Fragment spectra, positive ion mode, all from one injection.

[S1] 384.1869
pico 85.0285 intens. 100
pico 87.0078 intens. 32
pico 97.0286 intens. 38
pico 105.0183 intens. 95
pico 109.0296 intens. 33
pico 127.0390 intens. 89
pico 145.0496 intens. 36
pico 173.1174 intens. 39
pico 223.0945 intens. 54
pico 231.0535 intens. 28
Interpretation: Composition C15H30NO10+; not identified further. Likely class: Organooxygen compounds. Estimated probability 1.00. Observed at 2.5 min.
Fragment ions: 85.0285 C4H5O2+; 87.0078 C3H3O3+; 97.0286 C5H5O2+; 105.0183 C3H5O4+; 127.0390 C6H7O3+; 145.0496 C6H9O4+; 173.1174 C9H17O3+

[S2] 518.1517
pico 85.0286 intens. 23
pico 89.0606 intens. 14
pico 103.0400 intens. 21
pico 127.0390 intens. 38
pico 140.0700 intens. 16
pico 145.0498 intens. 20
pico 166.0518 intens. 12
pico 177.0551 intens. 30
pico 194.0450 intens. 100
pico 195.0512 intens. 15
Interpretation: Likely formula C21H27NO14 ([M+H]+, ion C21H28NO14+). Estimated probability 0.94. Observed at 2.5 min.
Fragment ions: 85.0286 C4H5O2+; 89.0606 C4H9O2+; 127.0390 C6H7O3+; 140.0700 C7H10NO2+; 145.0498 C6H9O4+; 177.0551 C10H9O3+; 194.0450 C9H8NO4+

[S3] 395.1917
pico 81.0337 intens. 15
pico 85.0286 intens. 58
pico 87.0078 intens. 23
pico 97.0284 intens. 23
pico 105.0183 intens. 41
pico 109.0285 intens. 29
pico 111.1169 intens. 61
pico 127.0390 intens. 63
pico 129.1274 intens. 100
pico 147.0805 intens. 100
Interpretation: Likely formula C17H30O10 ([M+H]+, ion C17H31O10+). Likely class: Fatty Acyls. Estimated probability 0.93. Observed at 2.5 min.
Fragment ions: 81.0337 C5H5O+; 85.0286 C4H5O2+; 87.0078 C3H3O3+; 97.0284 C5H5O2+; 105.0183 C3H5O4+; 109.0285 C6H5O2+; 111.1169 C8H15+; 127.0390 C6H7O3+; 129.1274 C8H17O+; 147.0805 C10H11O+

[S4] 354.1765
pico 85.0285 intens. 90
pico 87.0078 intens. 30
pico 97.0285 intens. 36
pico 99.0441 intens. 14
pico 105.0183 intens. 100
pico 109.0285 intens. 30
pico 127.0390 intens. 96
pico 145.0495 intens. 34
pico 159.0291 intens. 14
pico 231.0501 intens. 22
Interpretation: Likely formula C14H24O9 ([M+NH4]+, ion C14H28NO9+). Likely class: Fatty Acyls. Estimated probability 0.99. Observed at 2.5 min.
Fragment ions: 85.0285 C4H5O2+; 87.0078 C3H3O3+; 97.0285 C5H5O2+; 99.0441 C5H7O2+; 105.0183 C3H5O4+; 109.0285 C6H5O2+; 127.0390 C6H7O3+; 145.0495 C6H9O4+; 159.0291 C6H7O5+
Ranked candidates for C14H24O9 [M+NH4]+: CC(C)CCOC1OC(COC(=O)CC(=O)O)C(O)C(O)C1O (in silico) 0.07; CCCCCOC1OC(COC(=O)CC(=O)O)C(O)C(O)C1O (in silico) 0.05; other 0.88

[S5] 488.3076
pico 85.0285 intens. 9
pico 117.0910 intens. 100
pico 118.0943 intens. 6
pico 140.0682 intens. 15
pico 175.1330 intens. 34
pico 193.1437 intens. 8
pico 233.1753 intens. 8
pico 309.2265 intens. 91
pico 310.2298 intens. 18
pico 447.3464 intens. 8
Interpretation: Likely formula C21H42O11 ([M+NH4]+, ion C21H46NO11+). Estimated probability 0.99. Observed at 2.5 min.
Fragment ions: 85.0285 C4H5O2+; 117.0910 C6H13O2+; 175.1330 C9H19O3+; 193.1437 C9H21O4+; 233.1753 C12H25O4+; 309.2265 C15H33O6+
Ranked candidates for C21H42O11 [M+NH4]+: CC(O)COC(C)COC(C)COC(C)COC(C)COC1OC(CO)C(O)C(O)C1O (in silico) 0.07; CC(CO)OCC(C)OCC(C)OCC(C)OCC(C)OC1OC(CO)C(O)C(O)C1O (in silico) 0.06; other 0.87

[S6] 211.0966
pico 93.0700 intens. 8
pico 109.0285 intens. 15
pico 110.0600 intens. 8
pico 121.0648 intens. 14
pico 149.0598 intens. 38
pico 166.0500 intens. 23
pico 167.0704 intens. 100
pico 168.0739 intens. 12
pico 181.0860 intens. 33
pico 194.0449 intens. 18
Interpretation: Composition C11H15O4+; not identified further. Estimated probability 0.99. Observed at 2.5 min.
Fragment ions: 93.0700 C7H9+; 109.0285 C6H5O2+; 121.0648 C8H9O+ loss of C3H6O3; 149.0598 C9H9O2+ loss of C2H6O2; 167.0704 C9H11O3+ loss of C2H4O; 181.0860 C10H13O3+ loss of CH2O

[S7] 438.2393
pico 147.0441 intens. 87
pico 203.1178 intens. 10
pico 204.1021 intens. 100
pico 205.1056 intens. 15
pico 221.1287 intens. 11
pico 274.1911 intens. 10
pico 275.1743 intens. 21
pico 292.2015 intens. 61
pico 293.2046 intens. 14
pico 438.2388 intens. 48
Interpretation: [M+H]+, C25H31N3O4, C(CNCCCCNC(=O)C=Cc1ccc(O)cc1)CNC(=O)C=Cc1ccc(O)cc1, Dicoumaroyl Spermidine [level 2] Isomers are not excluded. Belongs to Benzene and substituted derivatives. Observed at 2.5 min.
Fragment ions: 147.0441 C9H7O2+ coumaroyl acylium; 203.1178 C12H15N2O+; 204.1021 C12H14NO2+ from *CCCNC(=O)C=Cc1ccc(O)cc1; 221.1287 C12H17N2O2+ from *NCCCNC(=O)C=Cc1ccc(O)cc1; 274.1911 C16H24N3O+; 275.1743 C16H23N2O2+; 292.2015 C16H26N3O2+; 438.2388 precursor

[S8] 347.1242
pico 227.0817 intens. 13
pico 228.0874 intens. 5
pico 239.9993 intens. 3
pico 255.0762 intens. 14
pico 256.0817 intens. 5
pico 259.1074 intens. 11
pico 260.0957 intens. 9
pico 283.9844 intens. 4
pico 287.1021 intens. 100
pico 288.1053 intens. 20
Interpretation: Likely formula C17H18N2O6 ([M+H]+, ion C17H19N2O6+). Estimated probability 0.96. Observed at 2.5 min.
Fragment ions: 227.0817 C13H11N2O2+; 255.0762 C14H11N2O3+ loss of C3H8O3; 259.1074 C14H15N2O3+ loss of C3H4O3; 287.1021 C15H15N2O4+ loss of C2H4O2

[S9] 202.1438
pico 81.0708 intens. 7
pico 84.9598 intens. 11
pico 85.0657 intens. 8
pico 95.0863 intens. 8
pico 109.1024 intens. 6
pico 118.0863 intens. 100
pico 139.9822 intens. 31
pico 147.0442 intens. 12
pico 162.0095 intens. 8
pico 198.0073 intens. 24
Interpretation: Likely formula C10H19NO3 ([M+H]+, ion C10H20NO3+). Likely class: Carboxylic acids and derivatives. Estimated probability 0.93. Observed at 2.5 min.
Fragment ions: 81.0708 C6H9+; 85.0657 C5H9O+; 95.0863 C7H11+; 118.0863 C5H12NO2+ loss of C5H8O

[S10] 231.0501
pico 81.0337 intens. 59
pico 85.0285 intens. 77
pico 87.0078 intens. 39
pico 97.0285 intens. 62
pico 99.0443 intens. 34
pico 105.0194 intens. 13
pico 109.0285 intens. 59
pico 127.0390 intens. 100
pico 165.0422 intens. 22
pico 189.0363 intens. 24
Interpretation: Composition C9H11O7+; not identified further. Possibly formed in the source. Estimated probability 0.99. May be an in-source fragment of S4. Observed at 2.5 min.
Fragment ions: 81.0337 C5H5O+; 85.0285 C4H5O2+; 87.0078 C3H3O3+; 97.0285 C5H5O2+; 99.0443 C5H7O2+; 109.0285 C6H5O2+; 127.0390 C6H7O3+

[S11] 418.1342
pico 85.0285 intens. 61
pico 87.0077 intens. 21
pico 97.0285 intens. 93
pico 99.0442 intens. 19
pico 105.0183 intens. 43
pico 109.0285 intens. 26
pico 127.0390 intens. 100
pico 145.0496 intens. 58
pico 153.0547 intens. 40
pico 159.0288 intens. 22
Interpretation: Likely formula C17H20O11 ([M+NH4]+, ion C17H24NO11+). Likely class: Organooxygen compounds. Estimated probability 0.96. Observed at 2.6 min.
Fragment ions: 85.0285 C4H5O2+; 87.0077 C3H3O3+; 97.0285 C5H5O2+; 99.0442 C5H7O2+; 105.0183 C3H5O4+; 109.0285 C6H5O2+; 127.0390 C6H7O3+; 145.0496 C6H9O4+; 153.0547 C8H9O3+; 159.0288 C6H7O5+
Ranked candidates for C17H20O11 [M+NH4]+: COC(=O)c1ccccc1OC1OC(COC(=O)CC(=O)O)C(O)C(O)C1O (in silico) 0.11; other 0.89

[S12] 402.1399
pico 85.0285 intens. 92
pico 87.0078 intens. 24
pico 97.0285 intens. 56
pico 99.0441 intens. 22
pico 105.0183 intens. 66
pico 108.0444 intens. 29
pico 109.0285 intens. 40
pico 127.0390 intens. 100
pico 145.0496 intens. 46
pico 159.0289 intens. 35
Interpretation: Composition C17H24NO10+; not identified further. Estimated probability 0.96. Observed at 2.6 min.
Fragment ions: 85.0285 C4H5O2+; 87.0078 C3H3O3+; 97.0285 C5H5O2+; 99.0441 C5H7O2+; 105.0183 C3H5O4+; 109.0285 C6H5O2+; 127.0390 C6H7O3+; 145.0496 C6H9O4+; 159.0289 C6H7O5+

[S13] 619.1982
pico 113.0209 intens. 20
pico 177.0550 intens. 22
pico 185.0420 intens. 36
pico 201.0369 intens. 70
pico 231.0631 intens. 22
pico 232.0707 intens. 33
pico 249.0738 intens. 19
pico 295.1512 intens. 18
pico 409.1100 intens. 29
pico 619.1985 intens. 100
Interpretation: Likely formula C28H36O14 ([M+Na]+, ion C28H36NaO14+). Estimated probability 0.96. Observed at 2.6 min.
Fragment ions: 113.0209 C3H6NaO3+; 177.0550 C10H9O3+; 185.0420 C6H10NaO5+; 201.0369 C6H10NaO6+; 231.0631 C11H12NaO4+; 232.0707 C11H13NaO4+•; 249.0738 C11H14NaO5+; 295.1512 C14H24NaO5+; 409.1100 C17H22NaO10+; 619.1985 precursor

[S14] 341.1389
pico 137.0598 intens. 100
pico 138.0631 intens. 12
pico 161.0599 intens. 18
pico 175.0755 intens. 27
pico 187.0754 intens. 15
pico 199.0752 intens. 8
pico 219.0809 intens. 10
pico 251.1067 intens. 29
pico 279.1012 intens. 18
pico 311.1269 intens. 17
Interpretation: Composition C20H21O5+; not identified further. Estimated probability 1.00. Observed at 2.6 min.
Fragment ions: 137.0598 C8H9O2+; 161.0599 C10H9O2+; 175.0755 C11H11O2+; 187.0754 C12H11O2+; 199.0752 C13H11O2+; 219.0809 C16H11O+; 251.1067 C17H15O2+ loss of C3H6O3; 279.1012 C18H15O3+ loss of C2H6O2; 311.1269 C19H19O4+ loss of CH2O
Ranked candidates for C20H22O6 [M+H-H2O]+: Dehydrodiconiferyl alcohol, COc1cc(C2Oc3c(OC)cc(C=CCO)cc3C2CO)ccc1O 0.09; COc1cc(C2Oc3cc(C=CCO)cc(OC)c3C2CO)ccc1O 0.03; other 0.88

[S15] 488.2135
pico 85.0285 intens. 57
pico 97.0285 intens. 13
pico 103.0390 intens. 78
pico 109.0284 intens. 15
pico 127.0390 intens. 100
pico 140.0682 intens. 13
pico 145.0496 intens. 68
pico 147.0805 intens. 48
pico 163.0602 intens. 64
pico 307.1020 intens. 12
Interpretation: Likely formula C22H30O11 ([M+NH4]+, ion C22H34NO11+). Likely class: Saccharolipids. Estimated probability 0.97. Observed at 2.6 min.
Fragment ions: 85.0285 C4H5O2+; 97.0285 C5H5O2+; 103.0390 C4H7O3+; 109.0284 C6H5O2+; 127.0390 C6H7O3+; 145.0496 C6H9O4+; 147.0805 C10H11O+; 163.0602 C6H11O5+; 307.1020 C12H19O9+
Ranked candidates for C22H30O11 [M+NH4]+: C=CCc1ccc(OC2OC(COC(=O)CC(C)(O)CC(=O)O)C(O)C(O)C2O)c(OC)c1 (in silico) 0.15; other 0.85

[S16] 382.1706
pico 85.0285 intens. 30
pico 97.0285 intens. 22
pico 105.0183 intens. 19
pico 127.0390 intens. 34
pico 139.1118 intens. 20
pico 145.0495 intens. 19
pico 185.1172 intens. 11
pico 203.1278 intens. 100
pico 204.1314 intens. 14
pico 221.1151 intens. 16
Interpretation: Likely formula C15H24O10 ([M+NH4]+, ion C15H28NO10+). Estimated probability 0.96. Observed at 2.6 min.
Fragment ions: 85.0285 C4H5O2+; 97.0285 C5H5O2+; 105.0183 C3H5O4+; 127.0390 C6H7O3+; 139.1118 C9H15O+; 145.0495 C6H9O4+; 185.1172 C10H17O3+; 203.1278 C10H19O4+

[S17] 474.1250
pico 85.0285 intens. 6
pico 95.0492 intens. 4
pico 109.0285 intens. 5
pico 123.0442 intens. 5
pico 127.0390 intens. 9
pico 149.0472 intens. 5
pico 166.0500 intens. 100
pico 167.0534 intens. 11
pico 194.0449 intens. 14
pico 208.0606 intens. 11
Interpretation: Composition C19H24NO13+; not identified further. Likely class: Organooxygen compounds. Estimated probability 0.99. Observed at 2.7 min.
Fragment ions: 85.0285 C4H5O2+; 95.0492 C6H7O+; 109.0285 C6H5O2+; 123.0442 C7H7O2+; 127.0390 C6H7O3+; 166.0500 C8H8NO3+; 194.0449 C9H8NO4+; 208.0606 C10H10NO4+

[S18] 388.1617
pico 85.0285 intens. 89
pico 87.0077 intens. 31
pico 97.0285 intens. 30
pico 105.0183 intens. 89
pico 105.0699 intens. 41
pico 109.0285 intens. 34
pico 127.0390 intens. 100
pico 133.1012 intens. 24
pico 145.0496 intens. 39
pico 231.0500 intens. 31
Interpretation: Likely formula C17H22O9 ([M+NH4]+, ion C17H26NO9+). Likely class: Organooxygen compounds. Estimated probability 0.96. Observed at 2.7 min.
Fragment ions: 85.0285 C4H5O2+; 87.0077 C3H3O3+; 97.0285 C5H5O2+; 105.0183 C3H5O4+; 105.0699 C8H9+; 109.0285 C6H5O2+; 127.0390 C6H7O3+; 133.1012 C10H13+; 145.0496 C6H9O4+; 231.0500 C9H11O7+
Ranked candidates for C17H22O9 [M+NH4]+: O=C(O)CC(=O)OCC1OC(OCCc2ccccc2)C(O)C(O)C1O (in silico) 0.15; other 0.85

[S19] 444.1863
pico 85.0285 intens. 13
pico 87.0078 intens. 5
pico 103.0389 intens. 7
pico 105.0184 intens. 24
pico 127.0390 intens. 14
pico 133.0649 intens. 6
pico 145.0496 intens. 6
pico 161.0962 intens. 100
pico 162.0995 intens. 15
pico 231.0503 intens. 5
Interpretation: Likely formula C20H26O10 ([M+NH4]+, ion C20H30NO10+). Estimated probability 0.95. Observed at 2.7 min.
Fragment ions: 85.0285 C4H5O2+; 87.0078 C3H3O3+; 103.0389 C4H7O3+; 105.0184 C3H5O4+; 127.0390 C6H7O3+; 133.0649 C9H9O+; 145.0496 C6H9O4+; 161.0962 C11H13O+; 231.0503 C9H11O7+

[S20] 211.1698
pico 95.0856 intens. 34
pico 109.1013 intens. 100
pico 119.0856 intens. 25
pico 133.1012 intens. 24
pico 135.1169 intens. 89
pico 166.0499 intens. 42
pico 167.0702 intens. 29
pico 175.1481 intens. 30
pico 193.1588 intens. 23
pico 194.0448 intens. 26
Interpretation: Likely formula C13H22O2 ([M+H]+, ion C13H23O2+). Estimated probability 0.96. Observed at 2.7 min.
Fragment ions: 95.0856 C7H11+; 109.1013 C8H13+; 133.1012 C10H13+ loss of C3H10O2; 135.1169 C10H15+ loss of C3H8O2; 175.1481 C13H19+ loss of 2 H2O; 193.1588 C13H21O+ loss of H2O

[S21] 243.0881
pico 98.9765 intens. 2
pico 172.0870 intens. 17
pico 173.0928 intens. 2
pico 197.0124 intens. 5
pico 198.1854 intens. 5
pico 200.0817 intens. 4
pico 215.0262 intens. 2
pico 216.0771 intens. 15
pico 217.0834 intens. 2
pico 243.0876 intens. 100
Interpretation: lumichrome, Cc1cc2nc3[nH]c(=O)[nH]c(=O)c3nc2cc1C or a close isomer (C12H10N4O2, [M+H]+). Likely class: Pteridines and derivatives. Estimated probability 0.94. Observed at 2.7 min.
Fragment ions: 172.0870 C10H10N3+ loss of C2HNO2; 200.0817 C11H10N3O+ loss of HNCO; 216.0771 C11H10N3O2+ loss of HCN; 243.0876 precursor
Ranked candidates for C12H10N4O2 [M+H]+: lumichrome, Cc1cc2nc3[nH]c(=O)[nH]c(=O)c3nc2cc1C 0.49; Cc1cc2nc3[nH]c(=O)c(=O)[nH]c3nc2cc1C 0.03; 1,8-dimethylbenzo[g]pteridine-2,4-dione, Cc1ccc2nc3c(=O)[nH]c(=O)n(C)c3nc2c1 0.03; other 0.45

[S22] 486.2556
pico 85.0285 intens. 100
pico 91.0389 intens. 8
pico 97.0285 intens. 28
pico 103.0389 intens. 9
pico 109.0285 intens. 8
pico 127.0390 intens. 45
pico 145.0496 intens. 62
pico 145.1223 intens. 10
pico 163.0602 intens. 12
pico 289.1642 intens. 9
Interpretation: Likely formula C20H36O12 ([M+NH4]+, ion C20H40NO12+). Likely class: Fatty Acyls. Estimated probability 1.00. Observed at 2.7 min.
Fragment ions: 85.0285 C4H5O2+; 91.0389 C3H7O3+; 97.0285 C5H5O2+; 103.0389 C4H7O3+; 109.0285 C6H5O2+; 127.0390 C6H7O3+; 145.0496 C6H9O4+; 145.1223 C8H17O2+; 163.0602 C6H11O5+; 289.1642 C14H25O6+

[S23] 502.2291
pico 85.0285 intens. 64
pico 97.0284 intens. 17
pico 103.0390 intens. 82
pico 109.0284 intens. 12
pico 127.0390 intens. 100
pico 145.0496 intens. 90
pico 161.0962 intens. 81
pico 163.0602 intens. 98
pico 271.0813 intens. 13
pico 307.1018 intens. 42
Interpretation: Likely formula C23H32O11 ([M+NH4]+, ion C23H36NO11+). Estimated probability 0.96. Observed at 2.8 min.
Fragment ions: 85.0285 C4H5O2+; 97.0284 C5H5O2+; 103.0390 C4H7O3+; 109.0284 C6H5O2+; 127.0390 C6H7O3+; 145.0496 C6H9O4+; 161.0962 C11H13O+; 163.0602 C6H11O5+; 271.0813 C12H15O7+; 307.1018 C12H19O9+

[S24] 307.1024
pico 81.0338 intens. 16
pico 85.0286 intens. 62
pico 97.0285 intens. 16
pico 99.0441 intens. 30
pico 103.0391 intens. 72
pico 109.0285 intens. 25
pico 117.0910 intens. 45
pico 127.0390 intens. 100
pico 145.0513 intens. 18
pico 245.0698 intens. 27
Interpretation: Composition C12H19O9+; not identified further. Estimated probability 1.00. Observed at 2.8 min.
Fragment ions: 81.0338 C5H5O+; 85.0286 C4H5O2+; 97.0285 C5H5O2+; 99.0441 C5H7O2+; 103.0391 C4H7O3+; 109.0285 C6H5O2+; 117.0910 C6H13O2+; 127.0390 C6H7O3+
Ranked candidates: CC(O)(CC(=O)O)CC(=O)OCC1OC(O)C(O)C(O)C1O as [M+H-H2O]+ 0.30; OCC1=CC(O)C(O)C(OC2C(CO)OC(O)C(O)C2O)O1 as [M+H-H2O]+ 0.04; CC(=O)OCC1OC(OC2COC(=O)C2)C(O)C(O)C1O as [M+H]+ (in silico) 0.04; other 0.62

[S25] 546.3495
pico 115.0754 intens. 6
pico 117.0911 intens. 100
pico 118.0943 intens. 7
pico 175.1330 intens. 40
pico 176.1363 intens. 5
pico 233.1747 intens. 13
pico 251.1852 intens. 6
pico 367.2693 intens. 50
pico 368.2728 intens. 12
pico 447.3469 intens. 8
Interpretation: Likely formula C24H48O12 ([M+NH4]+, ion C24H52NO12+). Estimated probability 0.96. Observed at 2.8 min.
Fragment ions: 115.0754 C6H11O2+; 117.0911 C6H13O2+; 175.1330 C9H19O3+; 233.1747 C12H25O4+; 251.1852 C12H27O5+; 367.2693 C18H39O7+
Ranked candidates for C24H48O12 [M+NH4]+: CC(CO)OCC(C)OCC(C)OCC(C)OCC(C)OCC(C)OC1OC(CO)C(O)C(O)C1O (in silico) 0.08; CC(O)COC(C)COC(C)COC(C)COC(C)COC(C)COC1OC(CO)C(O)C(O)C1O (in silico) 0.08; other 0.84

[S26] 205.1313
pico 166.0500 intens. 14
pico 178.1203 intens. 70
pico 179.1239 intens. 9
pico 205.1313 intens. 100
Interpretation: Composition C10H18N2NaO+; not identified further. Estimated probability 0.94. Observed at 2.9 min.
Fragment ions: 178.1203 C9H17NNaO+ loss of HCN; 205.1313 precursor

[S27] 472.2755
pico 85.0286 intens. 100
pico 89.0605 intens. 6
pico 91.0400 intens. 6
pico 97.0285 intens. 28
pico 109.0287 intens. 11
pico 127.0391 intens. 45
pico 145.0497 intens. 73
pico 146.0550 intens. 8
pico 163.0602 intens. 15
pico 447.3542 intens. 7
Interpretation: Likely formula C20H38O11 ([M+NH4]+, ion C20H42NO11+). Likely class: Fatty Acyls. Estimated probability 0.98. Observed at 2.9 min.
Fragment ions: 85.0286 C4H5O2+; 89.0605 C4H9O2+; 91.0400 C3H7O3+; 97.0285 C5H5O2+; 109.0287 C6H5O2+; 127.0391 C6H7O3+; 145.0497 C6H9O4+; 163.0602 C6H11O5+
Ranked candidates for C20H38O11 [M+NH4]+: CCCCCCCCOC1OC(CO)C(OC2OC(CO)C(O)C(O)C2O)C(O)C1O 0.18; other 0.82

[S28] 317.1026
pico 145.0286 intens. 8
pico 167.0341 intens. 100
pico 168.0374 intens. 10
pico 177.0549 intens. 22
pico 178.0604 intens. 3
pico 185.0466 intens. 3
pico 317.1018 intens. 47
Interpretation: Likely formula C17H16O6 ([M+H]+, ion C17H17O6+). Estimated probability 1.00. Observed at 2.9 min.
Fragment ions: 145.0286 C9H5O2+; 167.0341 C8H7O4+; 177.0549 C10H9O3+; 317.1018 precursor
Ranked candidates for C17H16O6 [M+H]+: COc1cc(O)c(C(=O)C=Cc2ccc(O)c(OC)c2)c(O)c1 0.10; Eriodictyol 7,3'-dimethyl ether, COc1cc(O)c2c(c1)OC(c1ccc(O)c(OC)c1)CC2=O 0.08; other 0.82

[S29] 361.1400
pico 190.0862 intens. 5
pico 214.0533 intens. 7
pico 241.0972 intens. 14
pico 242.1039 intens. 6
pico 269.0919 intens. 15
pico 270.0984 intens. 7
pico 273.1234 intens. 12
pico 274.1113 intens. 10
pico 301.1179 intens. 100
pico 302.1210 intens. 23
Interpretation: Formula only (level 4): C18H20N2O6, [M+H]+. Observed at 3.0 min.
Fragment ions: 190.0862 C11H12NO2+; 241.0972 C14H13N2O2+; 269.0919 C15H13N2O3+ loss of C3H8O3; 270.0984 C12H16NO6+ loss of C6H5N; 273.1234 C15H17N2O3+ loss of C3H4O3; 301.1179 C16H17N2O4+ loss of C2H4O2

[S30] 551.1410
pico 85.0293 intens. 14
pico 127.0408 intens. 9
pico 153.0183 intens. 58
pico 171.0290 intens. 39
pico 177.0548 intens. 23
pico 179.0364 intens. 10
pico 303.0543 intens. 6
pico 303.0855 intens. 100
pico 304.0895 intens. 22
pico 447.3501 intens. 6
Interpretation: Likely formula C25H26O14 ([M+H]+, ion C25H27O14+). Likely class: Flavonoids. Estimated probability 0.96. Observed at 3.1 min.
Fragment ions: 85.0293 C4H5O2+; 153.0183 C7H5O4+; 171.0290 C7H7O5+; 177.0548 C10H9O3+; 303.0855 C16H15O6+
Ranked candidates for C25H26O14 [M+H]+: COc1ccc(C2CC(=O)c3c(O)cc(OC4OC(COC(=O)CC(=O)O)C(O)C(O)C4O)cc3O2)cc1O (in silico) 0.19; other 0.81

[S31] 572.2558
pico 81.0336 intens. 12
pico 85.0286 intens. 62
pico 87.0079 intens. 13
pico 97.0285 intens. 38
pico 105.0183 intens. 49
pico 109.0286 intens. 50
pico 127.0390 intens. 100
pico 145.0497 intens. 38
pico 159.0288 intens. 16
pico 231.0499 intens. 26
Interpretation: Likely formula C23H38O15 ([M+NH4]+, ion C23H42NO15+). Estimated probability 0.98. Observed at 3.1 min.
Fragment ions: 81.0336 C5H5O+; 85.0286 C4H5O2+; 87.0079 C3H3O3+; 97.0285 C5H5O2+; 105.0183 C3H5O4+; 109.0286 C6H5O2+; 127.0390 C6H7O3+; 145.0497 C6H9O4+; 159.0288 C6H7O5+; 231.0499 C9H11O7+

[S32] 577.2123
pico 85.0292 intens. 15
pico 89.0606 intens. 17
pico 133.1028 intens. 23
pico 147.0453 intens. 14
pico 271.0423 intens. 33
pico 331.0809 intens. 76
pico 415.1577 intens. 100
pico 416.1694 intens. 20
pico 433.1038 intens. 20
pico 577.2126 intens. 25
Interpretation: Likely formula C23H38O15 ([M+Na]+, ion C23H38NaO15+). This ion alone may not settle the call. Estimated probability 0.91. Observed at 3.1 min.
Fragment ions: 85.0292 C4H5O2+; 89.0606 C4H9O2+; 271.0423 C9H12NaO8+; 415.1577 C17H28NaO10+; 416.1694 C19H28O10+•; 577.2126 precursor

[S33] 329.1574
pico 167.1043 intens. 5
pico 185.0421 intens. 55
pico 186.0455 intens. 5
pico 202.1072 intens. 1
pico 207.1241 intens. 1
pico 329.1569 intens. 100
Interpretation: Likely formula C14H26O7 ([M+Na]+, ion C14H26NaO7+). Estimated probability 0.91. Observed at 3.1 min.
Fragment ions: 167.1043 C8H16NaO2+; 185.0421 C6H10NaO5+; 329.1569 precursor

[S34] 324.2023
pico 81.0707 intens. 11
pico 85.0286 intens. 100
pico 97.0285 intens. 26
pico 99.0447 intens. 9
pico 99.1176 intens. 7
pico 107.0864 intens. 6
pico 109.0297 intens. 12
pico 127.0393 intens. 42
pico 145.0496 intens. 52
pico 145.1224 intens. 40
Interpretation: Likely formula C14H26O7 ([M+NH4]+, ion C14H30NO7+). Estimated probability 0.97. Observed at 3.1 min.
Fragment ions: 81.0707 C6H9+; 85.0286 C4H5O2+; 97.0285 C5H5O2+; 99.0447 C5H7O2+; 99.1176 C7H15+; 107.0864 C8H11+; 127.0393 C6H7O3+; 145.0496 C6H9O4+; 145.1224 C8H17O2+

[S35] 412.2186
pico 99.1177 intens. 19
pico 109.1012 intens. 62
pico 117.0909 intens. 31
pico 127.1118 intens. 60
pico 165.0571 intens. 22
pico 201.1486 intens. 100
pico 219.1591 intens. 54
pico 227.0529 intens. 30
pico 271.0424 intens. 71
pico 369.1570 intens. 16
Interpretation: Composition C17H34NO10+; not identified further. Likely class: Fatty Acyls. Estimated probability 0.98. Observed at 3.2 min.
Fragment ions: 99.1177 C7H15+; 109.1012 C8H13+; 117.0909 C6H13O2+; 127.1118 C8H15O+; 165.0571 C12H7N+•; 201.1486 C11H21O3+; 219.1591 C11H23O4+

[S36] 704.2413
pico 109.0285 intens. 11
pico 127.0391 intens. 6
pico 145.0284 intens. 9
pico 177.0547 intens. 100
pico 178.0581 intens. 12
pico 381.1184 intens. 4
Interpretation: Likely formula C30H38O18 ([M+NH4]+, ion C30H42NO18+). Likely class: Carboxylic acids and derivatives. Estimated probability 0.99. Observed at 3.2 min.
Fragment ions: 109.0285 C6H5O2+; 127.0391 C6H7O3+; 145.0284 C9H5O2+; 177.0547 C10H9O3+
Ranked candidates for C30H38O18 [M+NH4]+: COc1cc(C=CC(=O)OCC2OC(COC(C)=O)(OC3OC(COC(C)=O)C(OC(C)=O)C(O)C3OC(C)=O)C(O)C2O)ccc1O 0.08; COc1cc(C=CC(=O)OC2C(O)C(CO)OC2(COC(C)=O)OC2OC(COC(C)=O)C(O)C(OC(C)=O)C2OC(C)=O)ccc1O 0.06; COc1cc(C=CC(=O)OC2C(O)C(CO)OC2(COC(C)=O)OC2OC(COC(C)=O)C(OC(C)=O)C(OC(C)=O)C2O)ccc1O (in silico) 0.04; other 0.82

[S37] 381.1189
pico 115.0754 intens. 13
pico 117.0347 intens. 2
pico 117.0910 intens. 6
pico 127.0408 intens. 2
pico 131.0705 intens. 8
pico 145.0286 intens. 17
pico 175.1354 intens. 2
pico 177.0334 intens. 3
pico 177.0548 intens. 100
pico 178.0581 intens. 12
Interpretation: Composition C18H21O9+; not identified further. Likely class: Cinnamic acids and derivatives. Estimated probability 0.96. Observed at 3.2 min.
Fragment ions: 115.0754 C6H11O2+; 117.0910 C6H13O2+; 131.0705 C6H11O3+; 145.0286 C9H5O2+; 177.0548 C10H9O3+

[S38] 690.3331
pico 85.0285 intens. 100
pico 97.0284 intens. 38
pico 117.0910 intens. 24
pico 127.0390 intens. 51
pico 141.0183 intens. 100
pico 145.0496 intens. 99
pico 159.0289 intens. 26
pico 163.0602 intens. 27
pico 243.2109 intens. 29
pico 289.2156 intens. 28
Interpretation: Likely formula C32H48O15 ([M+NH4]+, ion C32H52NO15+). Estimated probability 0.98. Observed at 3.3 min.
Fragment ions: 85.0285 C4H5O2+; 97.0284 C5H5O2+; 117.0910 C6H13O2+; 127.0390 C6H7O3+; 141.0183 C6H5O4+; 145.0496 C6H9O4+; 159.0289 C6H7O5+; 163.0602 C6H11O5+; 243.2109 C18H27+; 289.2156 C19H29O2+

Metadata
Sample origin: Zea mays
Mass spectrometer: Q-Exactive
Preparation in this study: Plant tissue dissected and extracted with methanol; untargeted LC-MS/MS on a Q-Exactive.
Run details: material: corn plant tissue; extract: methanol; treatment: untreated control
Study: Corn-Bacillus Interaction V
Tags: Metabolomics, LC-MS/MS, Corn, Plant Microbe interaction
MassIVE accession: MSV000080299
